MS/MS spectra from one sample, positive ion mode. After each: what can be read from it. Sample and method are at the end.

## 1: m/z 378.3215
73.064 100 C4H9O+
145.122 10 C8H17O2+
55.054 6 C4H7+
296.256 3
109.064 3
235.148 2
Call: The ion is C20H44NO5+. It comes off at 9.4 min.
Candidates, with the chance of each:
  0.49 1,6,11,16,21-pentaoxacyclopentacosane, C1CCOCCCCOCCCCOCCCCOCCCCOC1 as [M+NH4]+
  0.06 4-[4-[4-[4-(4-aminobutoxy)butoxy]butoxy]butoxy]butan-1-ol, NCCCCOCCCCOCCCCOCCCCOCCCCO as [M+H]+
  0.45 other

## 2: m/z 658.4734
227.200 100 C14H27O2+
218.102 67 C9H16NO5+
158.081 59 C7H12NO3+
130.086 14
144.065 14
184.073 12 C9H12O4+•
133.086 9 C6H13O3+
423.308 8
89.059 7 C4H9O2+
104.106 6
571.246 4
85.028 4
132.102 3
554.242 2
113.856 2
Call: The ion is C32H68NO12+. It comes off at 9.8 min.

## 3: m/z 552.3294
184.073 100 C5H15NO4P+
Call: The ion is C26H51NO9P+. It comes off at 8.9 min.

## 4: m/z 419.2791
419.280 100 C25H39O5+ precursor
209.117 30 C12H17O3+
181.122 18 C11H17O2+
321.169 9 C18H25O5+
391.145 5
211.168 3 C13H23O2+
135.080 3 C9H11O+
125.096 3 C8H13O+
147.112 3
409.152 2
191.106 2 C12H15O2+
137.095 2 C9H13O+
221.153 2 C14H21O2+
109.100 2 C8H13+
121.100 2 C9H13+
107.085 2 C8H11+
145.101 2 C11H13+
133.100 2 C10H13+
407.995 2
149.096 2 C10H13O+
193.158 2 C13H21O+
151.111 2 C10H15O+
161.095 2 C11H13O+
215.175 2
265.142 2 C15H21O4+
97.100 2 C7H13+
401.268 2 C25H37O4+
139.111 2 C9H15O+
159.116 2 C12H15+
123.080 1 C8H11O+
111.080 1 C7H11O+
177.091 1 C11H13O2+
177.126 1 C12H17O+
163.074 1 C10H11O2+
294.157 1
213.164 1 C16H21+
Call: The ion is C25H39O5+. It comes off at 9.1 min.

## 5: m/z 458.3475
165.091 100 C10H13O2+
133.085 91
89.059 79
121.064 78 C8H9O+
315.180 71 C16H27O6+
117.054 44 C5H9O3+
209.117 35 C12H17O3+
291.231 31
339.324 30 C22H43O2+
71.085 26 C5H11+
275.110 25
85.101 23 C6H13+
177.112 19
149.096 18 C10H13O+
247.206 14
163.112 13 C11H15O+
147.080 13 C10H11O+
227.128 9 C12H19O4+
118.058 9
83.086 9 C6H11+
271.153 8 C14H23O5+
125.000 8
97.101 8 C7H13+
275.087 8
440.320 7
154.123 7 C9H16NO+
276.115 6
119.049 6 C8H7O+
69.070 6 C5H9+
107.070 6 C4H11O3+
169.026 6
95.085 5 C7H11+
139.076 5 C8H11O2+
57.070 5 C4H9+
441.320 4 C25H45O6+
276.091 4
Call: The ion is C25H48NO6+. Class: Benzene and substituted derivatives. It comes off at 10.0 min.

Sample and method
Source given for the study: environmental samples
MS platform: LTQ Orbitrap Elite
Material: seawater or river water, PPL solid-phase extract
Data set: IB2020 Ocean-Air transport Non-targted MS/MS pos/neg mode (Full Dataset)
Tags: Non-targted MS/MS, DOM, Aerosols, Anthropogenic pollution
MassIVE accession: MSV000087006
